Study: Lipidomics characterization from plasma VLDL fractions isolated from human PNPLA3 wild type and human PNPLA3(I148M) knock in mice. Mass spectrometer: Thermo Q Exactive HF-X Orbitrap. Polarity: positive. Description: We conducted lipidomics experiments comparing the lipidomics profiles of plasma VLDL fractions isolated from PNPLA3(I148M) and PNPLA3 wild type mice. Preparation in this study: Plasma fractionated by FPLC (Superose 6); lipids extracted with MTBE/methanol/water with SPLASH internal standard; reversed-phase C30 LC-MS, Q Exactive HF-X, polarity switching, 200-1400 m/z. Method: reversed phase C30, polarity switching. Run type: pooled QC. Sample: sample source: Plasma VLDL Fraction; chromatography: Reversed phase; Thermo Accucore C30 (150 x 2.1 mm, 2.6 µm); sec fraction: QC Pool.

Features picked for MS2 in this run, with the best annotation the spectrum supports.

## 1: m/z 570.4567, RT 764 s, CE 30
ion 89.0600: 100 = C4H9O2+
ion 133.0858: 62 = C6H13O3+
ion 177.1119: 13 = C8H17O4+
ion 87.0444: 5 = C4H7O2+
ion 71.0859: 4 = C5H11+
ion 259.9264: 3
ion 428.6594: 3
ion 57.9894: 3
ion 74.0851: 3
Assignment: C29H64NO9+; most likely C29H60O9 as [M+NH4]+. No structure assigned.
Ranked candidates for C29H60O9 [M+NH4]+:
  CCCCCCCCCCCC(C)OCCOCCOCCOCCOCCOCCOCCOCCO, p=26%
  CCCCCCCCCCCCCOCCOCCOCCOCCOCCOCCOCCOCCO, p=14%
  CCCCCCCCCCC(CC)OCCOCCOCCOCCOCCOCCOCCOCCO (in silico), p=4%
  CCCCCCC(CCCCCC)OCCOCCOCCOCCOCCOCCOCCOCCO (in silico), p=3%
  other, p=53%

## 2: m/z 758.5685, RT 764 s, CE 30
ion 184.0730: 100 = C5H15NO4P+
ion 74.0969: 9 = C4H12N+
ion 86.0968: 5 = C5H12N+
ion 414.3722: 2
Assignment: Fragments are those of a phosphatidylcholine. Mass fits PC 34:2, C42H80NO8P, as [M+H]+.

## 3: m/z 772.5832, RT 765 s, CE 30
ion 184.0729: 100 = C5H15NO4P+
ion 86.0968: 6 = C5H12N+
Assignment: Ion formula C43H83NO8P+; adduct and structure open. Likely class: Glycerophospholipids.

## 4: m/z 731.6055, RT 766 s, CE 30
ion 184.0730: 100 = C5H15NO4P+
ion 387.3441: 12
ion 386.3400: 8
ion 385.3290: 6
ion 384.3254: 5 = C26H42NO+
ion 86.0969: 5 = C5H12N+
ion 105.0700: 3
Assignment: Level 3: SM 36:1;O2 | C41H83N2O6P | [M+H]+. Only the total of carbons and double bonds is known.

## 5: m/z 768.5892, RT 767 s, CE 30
ion 184.0728: 100 = C5H15NO4P+
ion 83.0607: 37
ion 86.0967: 6 = C5H12N+
ion 600.5838: 2
Assignment: ether phosphatidylcholine; PC O-36:4; C44H82NO7P; [M+H]+.

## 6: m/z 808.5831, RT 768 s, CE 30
ion 184.0729: 100
ion 146.9813: 40 = C2H5NaO4P+
ion 86.0968: 20 = C5H12N+
ion 700.4674: 9
ion 603.5353: 8 = C39H71O4+
ion 625.5144: 8
ion 161.8375: 7
ion 406.4793: 6
ion 565.7238: 6
ion 98.0012: 6
ion 566.8560: 6
ion 657.5674: 6
ion 127.8722: 6
Assignment: Ion formula C44H84NNaO8P+; adduct and structure open. This ion alone may not settle the call.

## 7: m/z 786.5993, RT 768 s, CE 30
ion 184.0730: 100 = C5H15NO4P+
ion 86.0968: 5 = C5H12N+
Assignment: Ion formula C44H85NO8P+; adduct and structure open.

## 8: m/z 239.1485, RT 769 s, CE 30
ion 89.0600: 100 = C4H9O2+
ion 211.8859: 59
ion 163.0749: 31
ion 59.0497: 30 = C3H7O+
ion 105.0335: 28 = C7H5O+
ion 133.0857: 27 = C6H13O3+
ion 139.8733: 7
ion 55.0776: 7
Assignment: C10H23O6+; most likely C10H22O6 as [M+H]+. No structure assigned.
Ranked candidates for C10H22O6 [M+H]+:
  pentaethylene glycol, OCCOCCOCCOCCOCCO, p=30%
  other, p=70%

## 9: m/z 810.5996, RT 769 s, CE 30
ion 184.0729: 100 = C5H15NO4P+
ion 86.0967: 6 = C5H12N+
Assignment: Level 3: PC 38:4 | C46H84NO8P | [M+H]+. Sum composition; the individual chains are not resolved.

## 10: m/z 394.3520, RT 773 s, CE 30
ion 89.0601: 100
ion 195.1223: 66 = C8H19O5+
ion 133.0857: 57
ion 73.0370: 14
ion 324.0868: 13
ion 64.9170: 13
ion 197.9789: 12
ion 256.7125: 11
Assignment: C21H48NO5+; most likely C21H44O5 as [M+NH4]+. No structure assigned. Likely class: Organooxygen compounds.
Ranked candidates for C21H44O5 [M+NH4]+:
  2-[2-[2-(2-tridecoxyethoxy)ethoxy]ethoxy]ethanol, CCCCCCCCCCCCCOCCOCCOCCOCCO, p=9%
  2-[2-[2-(2-tridecan-7-yloxyethoxy)ethoxy]ethoxy]ethanol, CCCCCCC(CCCCCC)OCCOCCOCCOCCO, p=6%
  CCCCCCCCCCCC(C)OCCOCCOCCOCCO (in silico), p=4%
  other, p=81%

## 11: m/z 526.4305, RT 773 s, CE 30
ion 89.0600: 100
ion 133.0858: 70
ion 177.1121: 14
ion 239.1480: 5
ion 327.2021: 5 = C14H31O8+
ion 75.9090: 4
Assignment: C27H60NO8+; most likely C27H56O8 as [M+NH4]+. No structure assigned.
Ranked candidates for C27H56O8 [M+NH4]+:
  CCCCCCCCCCCCCOCCOCCOCCOCCOCCOCCOCCO, p=19%
  CCCCCCCCCCCC(C)OCCOCCOCCOCCOCCOCCOCCO (in silico), p=10%
  other, p=71%

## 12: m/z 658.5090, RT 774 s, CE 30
ion 89.0600: 100 = C4H9O2+
ion 133.0856: 65 = C6H13O3+
ion 358.3098: 21 = C24H40NO+
ion 359.3119: 21
ion 177.1118: 12 = C8H17O4+
ion 105.0701: 12 = C8H9+
ion 384.3232: 11
ion 385.3282: 10
ion 213.9965: 5
ion 129.9423: 5
ion 223.2400: 5
ion 614.4006: 5
ion 122.9491: 5
ion 267.9411: 4
ion 561.0234: 4
ion 86.8648: 4
Assignment: Ion formula C33H72NO11+; adduct and structure open.

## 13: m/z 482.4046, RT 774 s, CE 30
ion 89.0600: 100
ion 133.0857: 51
ion 177.1119: 16
ion 283.1746: 8 = C12H27O7+
ion 87.0447: 5 = C4H7O2+
ion 61.9858: 5
ion 239.1488: 4
ion 141.0657: 4
ion 293.7939: 3
ion 135.1357: 3
Assignment: C25H56NO7+; most likely C25H52O7 as [M+NH4]+. No structure assigned.
Ranked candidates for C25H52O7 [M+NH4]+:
  CCCCCCCCCCCCCOCCOCCOCCOCCOCCOCCO, p=28%
  CCCCCCCCCCCC(C)OCCOCCOCCOCCOCCOCCO (in silico), p=6%
  other, p=66%

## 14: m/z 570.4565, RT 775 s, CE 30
ion 89.0600: 100 = C4H9O2+
ion 133.0858: 67 = C6H13O3+
ion 177.1120: 11 = C8H17O4+
ion 50.9189: 4
ion 193.0795: 4
ion 75.9567: 4
ion 157.1396: 4
ion 278.1136: 4
ion 254.2856: 4
ion 61.9070: 3
ion 175.1140: 3
ion 59.0194: 3
Assignment: C29H64NO9+; most likely C29H60O9 as [M+NH4]+. No structure assigned.
Ranked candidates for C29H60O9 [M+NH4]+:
  CCCCCCCCCCCC(C)OCCOCCOCCOCCOCCOCCOCCOCCO, p=26%
  CCCCCCCCCCCCCOCCOCCOCCOCCOCCOCCOCCOCCO, p=14%
  CCCCCCCCCCC(CC)OCCOCCOCCOCCOCCOCCOCCOCCO (in silico), p=4%
  CCCCCCC(CCCCCC)OCCOCCOCCOCCOCCOCCOCCOCCO (in silico), p=3%
  other, p=53%

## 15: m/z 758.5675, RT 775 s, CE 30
ion 184.0729: 100 = C5H15NO4P+
ion 74.0969: 8 = C4H12N+
ion 86.0968: 5 = C5H12N+
ion 384.3257: 2
ion 414.3716: 2
Assignment: Lipid: PC 34:2 (C42H80NO8P, [M+H]+). Sum composition; the individual chains are not resolved.

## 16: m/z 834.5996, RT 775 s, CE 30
ion 184.0730: 100 = C5H15NO4P+
ion 86.0968: 7 = C5H12N+
ion 124.9997: 2
Assignment: Lipid PC 40:6 (C48H84NO8P, [M+H]+); chains and positions are not fixed.

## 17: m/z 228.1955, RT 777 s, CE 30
ion 95.0858: 100 = C7H11+
ion 175.1477: 84 = C13H19+ (2 H2O + NH3 lost)
ion 109.1014: 82 = C8H13+
ion 83.0859: 57 = C6H11+
ion 146.0380: 55
ion 81.0703: 43 = C6H9+
ion 97.1014: 43 = C7H13+
ion 133.1012: 41 = C10H13+ (C3H13NO2 lost)
ion 193.1584: 40 = C13H21O+ (H2O + NH3 lost)
ion 84.9601: 35
ion 119.0855: 22 = C9H11+
ion 147.1164: 22 = C11H15+ (C2H11NO2 lost)
ion 93.0702: 20 = C7H9+
ion 67.0548: 20 = C5H7+
ion 149.0599: 19
ion 135.1168: 19 = C10H15+ (C3H11NO2 lost)
ion 69.0703: 13 = C5H9+
ion 61.9639: 12
Assignment: Ion formula C13H26NO2+; adduct and structure open.

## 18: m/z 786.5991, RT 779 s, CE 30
ion 184.0729: 100 = C5H15NO4P+
ion 86.0968: 5 = C5H12N+
Assignment: Ion formula C44H85NO8P+; adduct and structure open.

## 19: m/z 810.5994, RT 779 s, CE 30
ion 184.0729: 100 = C5H15NO4P+
ion 86.0968: 6 = C5H12N+
Assignment: Fragments are those of a phosphatidylcholine. Mass fits PC 38:4, C46H84NO8P, as [M+H]+. Only the total of carbons and double bonds is known.

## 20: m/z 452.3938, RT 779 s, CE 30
ion 89.0600: 100
ion 133.0856: 73
ion 213.7759: 20
ion 239.1490: 19 = C10H23O6+
ion 213.7639: 12
ion 145.1220: 12 = C8H17O2+
ion 92.0900: 8
ion 431.2547: 7
ion 307.7844: 7
ion 80.0814: 6
ion 107.0214: 6
ion 185.1463: 6
Assignment: C24H54NO6+; most likely C24H50O6 as [M+NH4]+. No structure assigned. Likely class: Organooxygen compounds.
Ranked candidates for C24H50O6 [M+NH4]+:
  CCCCCCCCCCCCCCOCCOCCOCCOCCOCCO, p=30%
  CCCCCCCCCCCCC(C)OCCOCCOCCOCCOCCO (in silico), p=6%
  CCCCCCCCCCCC(CC)OCCOCCOCCOCCOCCO (in silico), p=3%
  other, p=61%

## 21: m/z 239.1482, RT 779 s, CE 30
ion 89.0600: 100 = C4H9O2+
ion 133.0857: 36 = C6H13O3+
ion 105.0337: 32 = C7H5O+
ion 163.0751: 31
ion 59.0498: 24 = C3H7O+
ion 196.2189: 7
ion 63.0433: 7 = C2H7O2+
Assignment: Ion formula C10H23O6+; adduct and structure open. Possibly formed in the source.

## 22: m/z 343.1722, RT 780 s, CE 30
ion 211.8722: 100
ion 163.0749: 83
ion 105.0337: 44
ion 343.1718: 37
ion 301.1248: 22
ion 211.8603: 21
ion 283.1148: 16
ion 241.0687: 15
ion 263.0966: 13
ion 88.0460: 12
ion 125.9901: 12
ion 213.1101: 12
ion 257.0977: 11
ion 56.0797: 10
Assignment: Not annotated.

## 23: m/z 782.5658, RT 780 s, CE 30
ion 146.9814: 100 = C2H5NaO4P+
ion 184.0729: 37
ion 86.0968: 29 = C5H12N+
ion 97.0763: 26
ion 599.4996: 14
ion 577.5178: 11
ion 95.0857: 4 = C7H11+
ion 83.0859: 4
ion 467.2525: 3
ion 81.0703: 3
ion 71.0861: 3
ion 109.1011: 2
ion 57.0705: 2
ion 98.0796: 2
ion 699.4523: 2
ion 97.1015: 2
Assignment: Lipid PC 34:1 (C42H82NO8P, [M+Na]+); chains and positions are not fixed.

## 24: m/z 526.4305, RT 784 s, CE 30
ion 89.0600: 100
ion 133.0857: 83
ion 177.1116: 12
ion 205.0661: 6
ion 392.2782: 5
ion 408.7782: 5
ion 171.8756: 5
ion 408.0894: 5
ion 228.2492: 5
ion 166.0710: 5 = C5H12NO5+
ion 76.9029: 4
Assignment: C27H60NO8+; most likely C27H56O8 as [M+NH4]+. No structure assigned. Likely class: Organooxygen compounds.
Ranked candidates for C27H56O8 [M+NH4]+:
  CCCCCCCCCCCCCOCCOCCOCCOCCOCCOCCOCCO, p=19%
  CCCCCCCCCCCC(C)OCCOCCOCCOCCOCCOCCOCCO (in silico), p=10%
  other, p=71%

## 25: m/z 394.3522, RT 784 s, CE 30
ion 89.0600: 100
ion 133.0858: 76
ion 195.1226: 66 = C8H19O5+
ion 151.0969: 15 = C6H15O4+
ion 202.8671: 14
ion 369.3781: 14
ion 187.9686: 13
ion 113.9489: 13
ion 184.1052: 12
ion 64.9080: 12
ion 82.1098: 11
Assignment: C21H48NO5+; most likely C21H44O5 as [M+NH4]+. No structure assigned.
Ranked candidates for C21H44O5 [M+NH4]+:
  2-[2-[2-(2-tridecoxyethoxy)ethoxy]ethoxy]ethanol, CCCCCCCCCCCCCOCCOCCOCCOCCO, p=9%
  2-[2-[2-(2-tridecan-7-yloxyethoxy)ethoxy]ethoxy]ethanol, CCCCCCC(CCCCCC)OCCOCCOCCOCCO, p=6%
  CCCCCCCCCCCC(C)OCCOCCOCCOCCO (in silico), p=4%
  other, p=81%

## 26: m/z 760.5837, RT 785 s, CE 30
ion 184.0729: 100 = C5H15NO4P+
ion 86.0968: 5 = C5H12N+
Assignment: C42H83NO8P+; most likely C42H82NO8P as [M+H]+. No structure assigned. Likely class: Glycerophospholipids.

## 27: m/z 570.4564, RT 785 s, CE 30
ion 89.0600: 100 = C4H9O2+
ion 133.0857: 71 = C6H13O3+
ion 177.1117: 15 = C8H17O4+
ion 80.0699: 5
ion 132.9680: 4
ion 120.1300: 4
ion 74.9468: 4
ion 50.9435: 4
ion 54.9554: 4
ion 116.9338: 3
Assignment: C29H64NO9+; most likely C29H60O9 as [M+NH4]+. No structure assigned.
Ranked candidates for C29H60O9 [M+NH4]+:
  CCCCCCCCCCCC(C)OCCOCCOCCOCCOCCOCCOCCOCCO, p=26%
  CCCCCCCCCCCCCOCCOCCOCCOCCOCCOCCOCCOCCO, p=14%
  CCCCCCCCCCC(CC)OCCOCCOCCOCCOCCOCCOCCOCCO (in silico), p=4%
  CCCCCCC(CCCCCC)OCCOCCOCCOCCOCCOCCOCCOCCO (in silico), p=3%
  other, p=53%

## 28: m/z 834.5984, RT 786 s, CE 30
ion 184.0730: 100 = C5H15NO4P+
ion 86.0968: 10 = C5H12N+
ion 146.9815: 5
ion 89.0600: 3
ion 124.9999: 2
Assignment: Lipid PC 40:6 (C48H84NO8P, [M+H]+); chains and positions are not fixed.

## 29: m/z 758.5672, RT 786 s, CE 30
ion 184.0729: 100 = C5H15NO4P+
ion 74.0969: 9 = C4H12N+
ion 86.0968: 5 = C5H12N+
ion 384.3245: 4
ion 700.5390: 3
ion 414.3721: 3
ion 185.0763: 2
Assignment: Lipid: PC 34:2 (C42H80NO8P, [M+H]+). Sum composition; the individual chains are not resolved.
